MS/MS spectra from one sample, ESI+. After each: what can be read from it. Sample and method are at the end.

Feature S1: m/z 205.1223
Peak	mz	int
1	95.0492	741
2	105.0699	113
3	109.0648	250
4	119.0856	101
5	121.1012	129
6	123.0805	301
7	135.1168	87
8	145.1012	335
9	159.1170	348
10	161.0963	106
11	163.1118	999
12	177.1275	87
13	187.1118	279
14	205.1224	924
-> Ion formula C13H17O2+; adduct and structure open. (p = 1.00). Retention time: 385 s.
Peak assignments: m/z 95.0492 C6H7O+; m/z 105.0699 C8H9+; m/z 109.0648 C7H9O+ (loss of C6H8O); m/z 119.0856 C9H11+ (loss of C4H6O2); m/z 135.1168 C10H15+ (loss of C3H2O2); m/z 145.1012 C11H13+ (loss of C2H4O2); m/z 159.1170 C12H15+ (loss of CH2O2); m/z 161.0963 C11H13O+ (loss of C2H4O); m/z 163.1118 C11H15O+ (loss of C2H2O); m/z 177.1275 C12H17O+ (loss of CO); m/z 187.1118 C13H15O+ (loss of H2O); m/z 205.1224 C13H17O2+ (precursor)

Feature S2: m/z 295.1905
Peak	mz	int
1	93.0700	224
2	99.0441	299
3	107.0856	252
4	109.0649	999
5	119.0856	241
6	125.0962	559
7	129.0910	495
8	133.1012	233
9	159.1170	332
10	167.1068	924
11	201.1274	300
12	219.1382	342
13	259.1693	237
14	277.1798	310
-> C17H27O4+; most likely C17H26O4 as [M+H]+. No structure assigned. (p = 0.84). Retention time: 387 s.
Peak assignments: m/z 93.0700 C7H9+; m/z 99.0441 C5H7O2+; m/z 107.0856 C8H11+; m/z 109.0649 C7H9O+; m/z 119.0856 C9H11+; m/z 125.0962 C8H13O+; m/z 129.0910 C7H13O2+; m/z 159.1170 C12H15+; m/z 167.1068 C10H15O2+; m/z 201.1274 C14H17O+ (loss of C3H10O3); m/z 219.1382 C14H19O2+ (loss of C3H8O2); m/z 259.1693 C17H23O2+ (loss of 2 H2O); m/z 277.1798 C17H25O3+ (loss of H2O)

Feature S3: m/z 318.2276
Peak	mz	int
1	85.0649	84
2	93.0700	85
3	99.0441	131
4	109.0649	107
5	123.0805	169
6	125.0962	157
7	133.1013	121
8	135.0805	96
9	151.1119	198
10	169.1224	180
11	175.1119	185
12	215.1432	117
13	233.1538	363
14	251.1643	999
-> C16H32NO5+; most likely C16H28O5 as [M+NH4]+. No structure assigned. (p = 0.91). Retention time: 387 s.
Peak assignments: m/z 85.0649 C5H9O+; m/z 93.0700 C7H9+; m/z 99.0441 C5H7O2+; m/z 109.0649 C7H9O+; m/z 125.0962 C8H13O+; m/z 135.0805 C9H11O+; m/z 151.1119 C10H15O+; m/z 169.1224 C10H17O2+; m/z 215.1432 C15H19O+; m/z 233.1538 C15H21O2+ (loss of CH11NO3); m/z 251.1643 C15H23O3+ (loss of CH9NO2)

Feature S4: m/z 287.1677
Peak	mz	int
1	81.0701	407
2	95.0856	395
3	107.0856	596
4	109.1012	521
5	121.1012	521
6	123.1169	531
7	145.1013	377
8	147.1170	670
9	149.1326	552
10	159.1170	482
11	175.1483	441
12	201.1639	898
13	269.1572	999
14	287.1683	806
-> Formula only (level 4): ion C15H27O3S+; adduct uncertain. Retention time: 388 s.
Peak assignments: m/z 81.0701 C6H9+; m/z 95.0856 C7H11+; m/z 107.0856 C8H11+; m/z 109.1012 C8H13+; m/z 123.1169 C9H15+; m/z 145.1013 C11H13+; m/z 147.1170 C11H15+; m/z 149.1326 C11H17+; m/z 159.1170 C12H15+; m/z 175.1483 C13H19+; m/z 201.1639 C15H21+ (loss of H6O3S); m/z 269.1572 C15H25O2S+ (loss of H2O); m/z 287.1683 C15H27O3S+ (precursor)

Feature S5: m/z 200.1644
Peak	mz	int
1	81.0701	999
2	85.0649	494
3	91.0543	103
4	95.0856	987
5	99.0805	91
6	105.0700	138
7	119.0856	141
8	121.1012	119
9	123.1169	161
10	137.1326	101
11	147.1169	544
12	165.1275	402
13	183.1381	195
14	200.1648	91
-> Ion formula C11H22NO2+; adduct and structure open. (p = 0.96). Retention time: 388 s.
Peak assignments: m/z 81.0701 C6H9+; m/z 85.0649 C5H9O+; m/z 91.0543 C7H7+; m/z 95.0856 C7H11+; m/z 99.0805 C6H11O+; m/z 105.0700 C8H9+ (loss of C3H13NO2); m/z 119.0856 C9H11+ (loss of C2H11NO2); m/z 123.1169 C9H15+ (loss of C2H7NO2); m/z 137.1326 C10H17+ (loss of CH5NO2); m/z 147.1169 C11H15+ (loss of 2 H2O + NH3); m/z 165.1275 C11H17O+ (loss of H2O + NH3); m/z 183.1381 C11H19O2+ (loss of NH3); m/z 200.1648 C11H22NO2+ (precursor)

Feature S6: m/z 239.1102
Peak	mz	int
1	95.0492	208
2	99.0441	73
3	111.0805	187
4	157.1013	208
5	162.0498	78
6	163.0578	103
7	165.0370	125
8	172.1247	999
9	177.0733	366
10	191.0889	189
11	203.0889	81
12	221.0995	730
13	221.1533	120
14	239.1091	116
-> Ion formula C13H19O2S+; adduct and structure open. (p = 0.97). Retention time: 390 s.
Peak assignments: m/z 95.0492 C6H7O+; m/z 99.0441 C5H7O2+; m/z 111.0805 C7H11O+; m/z 157.1013 C12H13+ (loss of CH6O2S); m/z 163.0578 C10H11S+ (loss of C3H8O2); m/z 165.0370 C9H9OS+ (loss of C4H10O); m/z 172.1247 C13H16+•; m/z 177.0733 C11H13S+ (loss of C2H6O2); m/z 191.0889 C12H15S+ (loss of CH4O2); m/z 203.0889 C13H15S+ (loss of 2 H2O); m/z 221.0995 C13H17OS+ (loss of H2O); m/z 239.1091 C13H19O2S+ (precursor)

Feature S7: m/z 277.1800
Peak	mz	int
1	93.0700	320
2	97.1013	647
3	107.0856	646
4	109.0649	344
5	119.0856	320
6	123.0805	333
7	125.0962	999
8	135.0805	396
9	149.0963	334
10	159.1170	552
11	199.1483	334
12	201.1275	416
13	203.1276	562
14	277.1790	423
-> Ion formula C17H25O3+; adduct and structure open. (p = 1.00). Retention time: 391 s.
Peak assignments: m/z 93.0700 C7H9+; m/z 97.1013 C7H13+; m/z 107.0856 C8H11+; m/z 109.0649 C7H9O+; m/z 119.0856 C9H11+; m/z 125.0962 C8H13O+; m/z 135.0805 C9H11O+; m/z 149.0963 C10H13O+; m/z 159.1170 C12H15+; m/z 199.1483 C15H19+ (loss of C2H6O3); m/z 201.1275 C14H17O+ (loss of C3H8O2); m/z 277.1790 C17H25O3+ (precursor)

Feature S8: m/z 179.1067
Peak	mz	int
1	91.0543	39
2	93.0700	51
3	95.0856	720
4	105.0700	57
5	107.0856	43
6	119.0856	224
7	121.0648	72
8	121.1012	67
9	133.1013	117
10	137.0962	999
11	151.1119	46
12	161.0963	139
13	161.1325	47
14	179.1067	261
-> Ion formula C11H15O2+; adduct and structure open. Likely class: Organooxygen compounds. (p = 1.00). Retention time: 392 s.
Peak assignments: m/z 93.0700 C7H9+ (loss of C4H6O2); m/z 95.0856 C7H11+ (loss of C4H4O2); m/z 105.0700 C8H9+ (loss of C3H6O2); m/z 107.0856 C8H11+ (loss of C3H4O2); m/z 119.0856 C9H11+ (loss of C2H4O2); m/z 121.0648 C8H9O+ (loss of C3H6O); m/z 137.0962 C9H13O+ (loss of C2H2O); m/z 151.1119 C10H15O+ (loss of CO); m/z 161.0963 C11H13O+ (loss of H2O); m/z 179.1067 C11H15O2+ (precursor)

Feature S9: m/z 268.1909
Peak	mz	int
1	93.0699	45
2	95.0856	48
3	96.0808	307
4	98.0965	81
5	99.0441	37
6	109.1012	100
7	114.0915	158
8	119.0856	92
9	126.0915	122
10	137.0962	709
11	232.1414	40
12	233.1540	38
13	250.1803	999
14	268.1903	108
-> Ion formula C15H26NO3+; adduct and structure open. (p = 1.00). Retention time: 392 s.
Peak assignments: m/z 93.0699 C7H9+; m/z 95.0856 C7H11+; m/z 96.0808 C6H10N+; m/z 98.0965 C6H12N+; m/z 109.1012 C8H13+; m/z 114.0915 C6H12NO+; m/z 119.0856 C9H11+; m/z 126.0915 C7H12NO+; m/z 137.0962 C9H13O+; m/z 250.1803 C15H24NO2+ (loss of H2O); m/z 268.1903 C15H26NO3+ (precursor)
Chance of each structure for C15H25NO3 [M+H]+: 2-[1-[(2-oxoazepan-1-yl)methyl]cyclohexyl]acetic acid, O=C(O)CC1(CN2CCCCCC2=O)CCCCC1, p=14%; none of these, p=86%

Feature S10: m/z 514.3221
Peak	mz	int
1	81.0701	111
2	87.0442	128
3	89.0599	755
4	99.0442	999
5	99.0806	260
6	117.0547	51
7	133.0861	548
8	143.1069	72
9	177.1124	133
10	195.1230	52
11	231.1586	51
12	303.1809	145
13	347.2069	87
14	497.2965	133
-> C23H48NO11+; most likely C23H44O11 as [M+NH4]+. No structure assigned. (p = 0.96). Retention time: 395 s.
Peak assignments: m/z 81.0701 C6H9+; m/z 87.0442 C4H7O2+; m/z 89.0599 C4H9O2+; m/z 99.0442 C5H7O2+; m/z 99.0806 C6H11O+; m/z 117.0547 C5H9O3+; m/z 143.1069 C8H15O2+; m/z 177.1124 C8H17O4+; m/z 195.1230 C8H19O5+; m/z 231.1586 C12H23O4+; m/z 497.2965 C23H45O11+ (loss of NH3)

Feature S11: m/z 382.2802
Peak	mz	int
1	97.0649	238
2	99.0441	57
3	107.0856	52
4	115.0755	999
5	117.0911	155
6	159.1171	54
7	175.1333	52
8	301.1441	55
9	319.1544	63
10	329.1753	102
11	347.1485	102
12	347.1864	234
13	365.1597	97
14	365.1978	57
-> C18H40NO7+; most likely C18H36O7 as [M+NH4]+. No structure assigned. (p = 0.94). Retention time: 396 s.
Peak assignments: m/z 97.0649 C6H9O+; m/z 99.0441 C5H7O2+; m/z 107.0856 C8H11+; m/z 115.0755 C6H11O2+; m/z 117.0911 C6H13O2+; m/z 159.1171 C12H15+; m/z 175.1333 C9H19O3+

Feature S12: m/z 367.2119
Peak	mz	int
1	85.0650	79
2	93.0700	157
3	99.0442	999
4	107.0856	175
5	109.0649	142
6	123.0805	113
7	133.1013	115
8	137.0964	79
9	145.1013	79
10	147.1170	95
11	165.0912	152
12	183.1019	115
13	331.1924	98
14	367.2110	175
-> Best ion formula, uncertain: C20H31O6+. (p = 0.67). Retention time: 396 s.
Peak assignments: m/z 85.0650 C5H9O+; m/z 93.0700 C7H9+; m/z 99.0442 C5H7O2+; m/z 107.0856 C8H11+; m/z 109.0649 C7H9O+; m/z 137.0964 C9H13O+; m/z 145.1013 C11H13+; m/z 147.1170 C11H15+; m/z 165.0912 C10H13O2+; m/z 183.1019 C10H15O3+; m/z 367.2110 C20H31O6+ (precursor)

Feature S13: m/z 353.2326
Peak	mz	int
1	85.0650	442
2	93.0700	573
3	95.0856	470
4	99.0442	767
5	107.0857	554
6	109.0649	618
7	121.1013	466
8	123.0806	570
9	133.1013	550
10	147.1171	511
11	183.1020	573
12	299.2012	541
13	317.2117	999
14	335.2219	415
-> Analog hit: FA 18:2;O3 | [M+H-H2O]+ | delta +42.0106 | +C2H2O. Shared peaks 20, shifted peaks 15. Ion formula C20H33O5+. The link is tentative. Retention time: 396 s.
Peak assignments: m/z 93.0700 C7H9+; m/z 95.0856 C7H11+; m/z 107.0857 C8H11+; m/z 109.0649 C7H9O+; m/z 147.1171 C11H15+; m/z 299.2012 C20H27O2+ (loss of 3 H2O); m/z 317.2117 C20H29O3+ (loss of 2 H2O); m/z 335.2219 C20H31O4+ (loss of H2O)

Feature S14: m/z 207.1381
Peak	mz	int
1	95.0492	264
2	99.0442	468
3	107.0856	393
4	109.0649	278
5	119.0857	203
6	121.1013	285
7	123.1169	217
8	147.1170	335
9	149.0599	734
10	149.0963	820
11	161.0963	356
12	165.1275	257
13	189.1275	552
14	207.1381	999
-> Ion formula C13H19O2+; adduct and structure open. (p = 1.00). Retention time: 397 s.
Peak assignments: m/z 95.0492 C6H7O+; m/z 99.0442 C5H7O2+; m/z 107.0856 C8H11+; m/z 109.0649 C7H9O+ (loss of C6H10O); m/z 119.0857 C9H11+ (loss of C4H8O2); m/z 123.1169 C9H15+ (loss of C4H4O2); m/z 147.1170 C11H15+ (loss of C2H4O2); m/z 149.0599 C9H9O2+ (loss of C4H10); m/z 149.0963 C10H13O+ (loss of C3H6O); m/z 161.0963 C11H13O+ (loss of C2H6O); m/z 165.1275 C11H17O+ (loss of C2H2O); m/z 189.1275 C13H17O+ (loss of H2O); m/z 207.1381 C13H19O2+ (precursor)

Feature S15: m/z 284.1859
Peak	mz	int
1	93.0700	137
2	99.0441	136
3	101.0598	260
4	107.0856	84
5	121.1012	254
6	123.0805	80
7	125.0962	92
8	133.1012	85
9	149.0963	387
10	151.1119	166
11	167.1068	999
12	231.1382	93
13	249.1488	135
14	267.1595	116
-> Ion formula C15H26NO4+; adduct and structure open. (p = 1.00). Retention time: 399 s.
Peak assignments: m/z 93.0700 C7H9+; m/z 99.0441 C5H7O2+; m/z 101.0598 C5H9O2+; m/z 107.0856 C8H11+; m/z 125.0962 C8H13O+; m/z 149.0963 C10H13O+; m/z 151.1119 C10H15O+; m/z 167.1068 C10H15O2+; m/z 231.1382 C15H19O2+ (loss of 2 H2O + NH3); m/z 249.1488 C15H21O3+ (loss of H2O + NH3); m/z 267.1595 C15H23O4+ (loss of NH3)

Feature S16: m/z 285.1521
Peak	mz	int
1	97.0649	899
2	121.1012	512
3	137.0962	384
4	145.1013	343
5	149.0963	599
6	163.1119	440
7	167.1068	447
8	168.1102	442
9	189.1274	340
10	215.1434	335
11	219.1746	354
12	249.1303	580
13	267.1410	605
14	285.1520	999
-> Best ion formula, uncertain: C15H25O3S+. (p = 0.72). Retention time: 399 s.
Peak assignments: m/z 97.0649 C6H9O+; m/z 137.0962 C9H13O+; m/z 145.1013 C11H13+; m/z 149.0963 C10H13O+; m/z 163.1119 C11H15O+; m/z 167.1068 C10H15O2+; m/z 189.1274 C13H17O+ (loss of C2H8O2S); m/z 215.1434 C15H19O+ (loss of H6O2S); m/z 219.1746 C15H23O+ (loss of H2O2S); m/z 249.1303 C15H21OS+ (loss of 2 H2O); m/z 267.1410 C15H23O2S+ (loss of H2O); m/z 285.1520 C15H25O3S+ (precursor)

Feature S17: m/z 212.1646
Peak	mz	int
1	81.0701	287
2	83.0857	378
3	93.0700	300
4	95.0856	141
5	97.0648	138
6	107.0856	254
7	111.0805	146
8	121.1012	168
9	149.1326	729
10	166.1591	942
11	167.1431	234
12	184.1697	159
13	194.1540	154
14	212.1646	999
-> Ion formula C12H22NO2+; adduct and structure open. (p = 1.00). Retention time: 399 s.
Peak assignments: m/z 81.0701 C6H9+; m/z 83.0857 C6H11+; m/z 93.0700 C7H9+; m/z 95.0856 C7H11+; m/z 97.0648 C6H9O+; m/z 107.0856 C8H11+; m/z 111.0805 C7H11O+; m/z 149.1326 C11H17+ (loss of CH5NO2); m/z 166.1591 C11H20N+ (loss of CH2O2); m/z 167.1431 C11H19O+ (loss of CH3NO); m/z 184.1697 C11H22NO+ (loss of CO); m/z 194.1540 C12H20NO+ (loss of H2O); m/z 212.1646 C12H22NO2+ (precursor)

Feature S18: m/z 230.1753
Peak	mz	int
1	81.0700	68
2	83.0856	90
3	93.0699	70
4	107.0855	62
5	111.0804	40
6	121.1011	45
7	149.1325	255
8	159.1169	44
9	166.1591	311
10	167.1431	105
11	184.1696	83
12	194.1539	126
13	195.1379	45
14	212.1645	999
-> C12H24NO3+; most likely C12H23NO3 as [M+H]+. No structure assigned. Likely class: Fatty Acyls. (p = 0.98). Retention time: 400 s.
Peak assignments: m/z 81.0700 C6H9+; m/z 83.0856 C6H11+; m/z 93.0699 C7H9+; m/z 107.0855 C8H11+; m/z 149.1325 C11H17+ (loss of CH7NO3); m/z 159.1169 C12H15+ (loss of H9NO3); m/z 166.1591 C11H20N+ (loss of CH2O2 + H2O); m/z 167.1431 C11H19O+ (loss of CH5NO2); m/z 184.1696 C11H22NO+ (loss of CH2O2); m/z 194.1539 C12H20NO+ (loss of 2 H2O); m/z 195.1379 C12H19O2+ (loss of H2O + NH3); m/z 212.1645 C12H22NO2+ (loss of H2O)
Chance of each structure for C12H23NO3 [M+H]+: 12-amino-12-oxododecanoic acid, NC(=O)CCCCCCCCCCC(=O)O (in silico), p=21%; none of these, p=79%

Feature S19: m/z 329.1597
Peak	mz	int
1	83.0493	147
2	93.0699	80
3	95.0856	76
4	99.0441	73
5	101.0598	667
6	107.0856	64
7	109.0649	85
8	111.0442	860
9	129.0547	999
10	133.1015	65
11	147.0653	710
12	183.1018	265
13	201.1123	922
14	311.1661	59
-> Ion formula C16H25O7+; adduct and structure open. (p = 0.99). Retention time: 400 s.
Peak assignments: m/z 83.0493 C5H7O+; m/z 93.0699 C7H9+; m/z 95.0856 C7H11+; m/z 99.0441 C5H7O2+; m/z 101.0598 C5H9O2+; m/z 107.0856 C8H11+; m/z 109.0649 C7H9O+; m/z 111.0442 C6H7O2+; m/z 129.0547 C6H9O3+; m/z 147.0653 C6H11O4+; m/z 183.1018 C10H15O3+; m/z 201.1123 C10H17O4+
Chance of each structure for C16H26O8 [M+H-H2O]+: 6-[4-(5-carboxypentanoyloxy)butoxy]-6-oxohexanoic acid, O=C(O)CCCCC(=O)OCCCCOC(=O)CCCCC(=O)O, p=16%; 6-[3-(5-carboxypentanoyloxy)butoxy]-6-oxohexanoic acid, CC(CCOC(=O)CCCCC(=O)O)OC(=O)CCCCC(=O)O, p=12%; CC(COC(=O)CCCCC(=O)O)COC(=O)CCCCC(=O)O, p=12%; none of these, p=60%

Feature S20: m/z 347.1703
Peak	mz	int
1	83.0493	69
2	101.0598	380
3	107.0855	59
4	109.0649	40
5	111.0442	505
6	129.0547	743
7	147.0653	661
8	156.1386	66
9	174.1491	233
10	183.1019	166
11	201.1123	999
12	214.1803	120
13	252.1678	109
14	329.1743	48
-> C16H27O8+; most likely C16H26O8 as [M+H]+. No structure assigned. (p = 0.90). Retention time: 401 s.
Peak assignments: m/z 83.0493 C5H7O+; m/z 101.0598 C5H9O2+; m/z 107.0855 C8H11+; m/z 111.0442 C6H7O2+; m/z 129.0547 C6H9O3+; m/z 147.0653 C6H11O4+; m/z 183.1019 C10H15O3+; m/z 201.1123 C10H17O4+
Chance of each structure for C16H26O8 [M+H]+: 6-[4-(5-carboxypentanoyloxy)butoxy]-6-oxohexanoic acid, O=C(O)CCCCC(=O)OCCCCOC(=O)CCCCC(=O)O, p=22%; 6-[3-(5-carboxypentanoyloxy)butoxy]-6-oxohexanoic acid, CC(CCOC(=O)CCCCC(=O)O)OC(=O)CCCCC(=O)O, p=6%; none of these, p=72%

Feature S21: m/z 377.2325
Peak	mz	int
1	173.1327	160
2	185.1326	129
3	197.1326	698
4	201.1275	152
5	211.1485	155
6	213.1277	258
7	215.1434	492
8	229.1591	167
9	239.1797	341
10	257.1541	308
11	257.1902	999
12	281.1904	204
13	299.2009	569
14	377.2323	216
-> Ion formula C22H33O5+; adduct and structure open. (p = 1.00). Retention time: 401 s.
Peak assignments: m/z 173.1327 C13H17+; m/z 185.1326 C14H17+; m/z 197.1326 C15H17+; m/z 201.1275 C14H17O+; m/z 211.1485 C16H19+; m/z 213.1277 C15H17O+; m/z 215.1434 C15H19O+; m/z 229.1591 C16H21O+; m/z 239.1797 C18H23+; m/z 257.1541 C17H21O2+; m/z 257.1902 C18H25O+; m/z 281.1904 C20H25O+ (loss of C2H8O4); m/z 299.2009 C20H27O2+ (loss of C2H6O3); m/z 377.2323 C22H33O5+ (precursor)

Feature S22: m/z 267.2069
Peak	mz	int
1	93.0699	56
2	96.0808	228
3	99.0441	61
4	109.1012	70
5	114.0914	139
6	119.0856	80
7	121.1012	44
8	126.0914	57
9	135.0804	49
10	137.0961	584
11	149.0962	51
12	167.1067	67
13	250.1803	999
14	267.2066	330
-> Ion formula C15H27N2O2+; adduct and structure open. (p = 0.97). Retention time: 402 s.
Peak assignments: m/z 93.0699 C7H9+; m/z 96.0808 C6H10N+; m/z 99.0441 C5H7O2+; m/z 109.1012 C8H13+; m/z 114.0914 C6H12NO+; m/z 119.0856 C9H11+; m/z 126.0914 C7H12NO+; m/z 135.0804 C9H11O+; m/z 137.0961 C9H13O+; m/z 149.0962 C10H13O+; m/z 167.1067 C10H15O2+; m/z 250.1803 C15H24NO2+ (loss of NH3); m/z 267.2066 C15H27N2O2+ (precursor)

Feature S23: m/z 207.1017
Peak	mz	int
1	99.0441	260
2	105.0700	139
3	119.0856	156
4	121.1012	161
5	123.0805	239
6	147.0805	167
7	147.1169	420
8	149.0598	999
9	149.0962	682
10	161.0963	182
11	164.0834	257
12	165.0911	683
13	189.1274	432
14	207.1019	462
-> Ion formula C12H15O3+; adduct and structure open. (p = 1.00). Retention time: 402 s.
Peak assignments: m/z 99.0441 C5H7O2+; m/z 105.0700 C8H9+; m/z 119.0856 C9H11+ (loss of C3H4O3); m/z 147.0805 C10H11O+ (loss of C2H4O2); m/z 149.0598 C9H9O2+ (loss of C3H6O); m/z 149.0962 C10H13O+ (loss of C2H2O2); m/z 161.0963 C11H13O+ (loss of CH2O2); m/z 164.0834 C10H12O2+•; m/z 165.0911 C10H13O2+ (loss of C2H2O); m/z 207.1019 C12H15O3+ (precursor)

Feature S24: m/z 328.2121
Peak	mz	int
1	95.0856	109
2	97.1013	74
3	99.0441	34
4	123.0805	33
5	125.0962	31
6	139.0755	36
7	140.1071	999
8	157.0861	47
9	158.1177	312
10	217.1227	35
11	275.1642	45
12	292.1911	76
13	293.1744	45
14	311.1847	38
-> Ion formula C17H30NO5+; adduct and structure open. (p = 1.00). Retention time: 402 s.
Peak assignments: m/z 95.0856 C7H11+; m/z 97.1013 C7H13+; m/z 140.1071 C8H14NO+; m/z 157.0861 C8H13O3+; m/z 158.1177 C8H16NO2+; m/z 275.1642 C17H23O3+ (loss of 2 H2O + NH3); m/z 292.1911 C17H26NO3+ (loss of 2 H2O); m/z 293.1744 C17H25O4+ (loss of H2O + NH3)

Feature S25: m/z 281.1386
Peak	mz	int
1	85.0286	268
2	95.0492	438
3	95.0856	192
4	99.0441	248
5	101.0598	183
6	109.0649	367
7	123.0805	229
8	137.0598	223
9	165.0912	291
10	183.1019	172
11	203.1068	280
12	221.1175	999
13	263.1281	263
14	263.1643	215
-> C15H21O5+; most likely C15H20O5 as [M+H]+. No structure assigned. (p = 0.78). Retention time: 403 s.
Peak assignments: m/z 85.0286 C4H5O2+; m/z 95.0492 C6H7O+; m/z 95.0856 C7H11+; m/z 99.0441 C5H7O2+; m/z 101.0598 C5H9O2+; m/z 109.0649 C7H9O+; m/z 137.0598 C8H9O2+; m/z 165.0912 C10H13O2+; m/z 183.1019 C10H15O3+ (loss of C5H6O2); m/z 203.1068 C13H15O2+ (loss of C2H6O3); m/z 221.1175 C13H17O3+ (loss of C2H4O2); m/z 263.1281 C15H19O4+ (loss of H2O)

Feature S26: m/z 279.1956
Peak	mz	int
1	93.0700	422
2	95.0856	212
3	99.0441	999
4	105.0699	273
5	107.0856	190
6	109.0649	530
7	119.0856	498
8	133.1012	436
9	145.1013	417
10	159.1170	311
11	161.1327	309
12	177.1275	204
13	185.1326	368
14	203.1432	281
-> C17H27O3+; most likely C17H26O3 as [M+H]+. No structure assigned. (p = 0.85). Retention time: 404 s.
Peak assignments: m/z 93.0700 C7H9+; m/z 95.0856 C7H11+; m/z 99.0441 C5H7O2+; m/z 105.0699 C8H9+; m/z 107.0856 C8H11+; m/z 109.0649 C7H9O+; m/z 119.0856 C9H11+; m/z 145.1013 C11H13+; m/z 159.1170 C12H15+; m/z 161.1327 C12H17+; m/z 177.1275 C12H17O+; m/z 185.1326 C14H17+ (loss of C3H10O3); m/z 203.1432 C14H19O+ (loss of C3H8O2)

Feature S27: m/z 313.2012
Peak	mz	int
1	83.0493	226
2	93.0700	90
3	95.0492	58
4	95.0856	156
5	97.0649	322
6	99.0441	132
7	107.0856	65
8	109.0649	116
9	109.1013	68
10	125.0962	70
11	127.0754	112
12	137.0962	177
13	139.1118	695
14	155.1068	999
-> Ion formula C17H29O5+; adduct and structure open. (p = 0.99). Retention time: 405 s.
Peak assignments: m/z 83.0493 C5H7O+; m/z 93.0700 C7H9+; m/z 95.0492 C6H7O+; m/z 95.0856 C7H11+; m/z 97.0649 C6H9O+; m/z 99.0441 C5H7O2+; m/z 107.0856 C8H11+; m/z 109.0649 C7H9O+; m/z 109.1013 C8H13+; m/z 125.0962 C8H13O+; m/z 127.0754 C7H11O2+; m/z 137.0962 C9H13O+; m/z 139.1118 C9H15O+; m/z 155.1068 C9H15O2+

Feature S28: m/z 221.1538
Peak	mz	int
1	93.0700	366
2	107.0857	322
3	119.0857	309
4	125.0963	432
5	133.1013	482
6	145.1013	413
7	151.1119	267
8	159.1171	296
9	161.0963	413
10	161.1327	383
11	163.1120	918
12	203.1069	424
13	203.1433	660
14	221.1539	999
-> Ion formula C14H21O2+; adduct and structure open. (p = 1.00). Retention time: 407 s.
Peak assignments: m/z 93.0700 C7H9+; m/z 107.0857 C8H11+; m/z 119.0857 C9H11+; m/z 125.0963 C8H13O+ (loss of C6H8O); m/z 145.1013 C11H13+ (loss of C3H8O2); m/z 151.1119 C10H15O+ (loss of C4H6O); m/z 159.1171 C12H15+ (loss of C2H6O2); m/z 161.0963 C11H13O+ (loss of C3H8O); m/z 161.1327 C12H17+ (loss of C2H4O2); m/z 163.1120 C11H15O+ (loss of C3H6O); m/z 203.1433 C14H19O+ (loss of H2O); m/z 221.1539 C14H21O2+ (precursor)

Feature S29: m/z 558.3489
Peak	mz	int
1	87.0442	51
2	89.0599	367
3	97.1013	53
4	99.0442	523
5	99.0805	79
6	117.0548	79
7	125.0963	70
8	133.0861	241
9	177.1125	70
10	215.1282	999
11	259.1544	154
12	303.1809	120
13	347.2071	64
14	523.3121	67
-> C25H52NO12+; most likely C25H48O12 as [M+NH4]+. No structure assigned. (p = 0.96). Retention time: 408 s.
Peak assignments: m/z 87.0442 C4H7O2+; m/z 89.0599 C4H9O2+; m/z 97.1013 C7H13+; m/z 99.0442 C5H7O2+; m/z 99.0805 C6H11O+; m/z 117.0548 C5H9O3+; m/z 125.0963 C8H13O+; m/z 177.1125 C8H17O4+; m/z 215.1282 C11H19O4+; m/z 259.1544 C13H23O5+; m/z 303.1809 C15H27O6+; m/z 523.3121 C25H47O11+ (loss of H2O + NH3)
Chance of each structure for C25H48O12 [M+NH4]+: O=C(O)CCCCCCCC(=O)OCCOCCOCCOCCOCCOCCOCCOCCO (in silico), p=13%; O=C(CCCCCCCC(=O)OCCOCCOCCOCCO)OCCOCCOCCOCCO (in silico), p=9%; none of these, p=78%

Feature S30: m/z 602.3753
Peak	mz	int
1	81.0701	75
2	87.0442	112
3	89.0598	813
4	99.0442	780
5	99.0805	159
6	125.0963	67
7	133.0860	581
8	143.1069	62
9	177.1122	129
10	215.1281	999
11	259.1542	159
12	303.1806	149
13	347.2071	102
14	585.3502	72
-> C27H56NO13+; most likely C27H52O13 as [M+NH4]+. No structure assigned. (p = 0.97). Retention time: 408 s.
Peak assignments: m/z 81.0701 C6H9+; m/z 87.0442 C4H7O2+; m/z 89.0598 C4H9O2+; m/z 99.0442 C5H7O2+; m/z 99.0805 C6H11O+; m/z 125.0963 C8H13O+; m/z 143.1069 C8H15O2+; m/z 177.1122 C8H17O4+; m/z 215.1281 C11H19O4+; m/z 259.1542 C13H23O5+; m/z 303.1806 C15H27O6+; m/z 585.3502 C27H53O13+ (loss of NH3)

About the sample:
Source given for the study: environmental samples
Mass spectrometer: Q Exactive
Study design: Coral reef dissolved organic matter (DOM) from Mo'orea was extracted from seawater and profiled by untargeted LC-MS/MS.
Setting: coral reef, Mo'orea
Material: seawater DOM (PPL extract)
Method: Q Exactive LC-MS/MS, PPL extract
Title: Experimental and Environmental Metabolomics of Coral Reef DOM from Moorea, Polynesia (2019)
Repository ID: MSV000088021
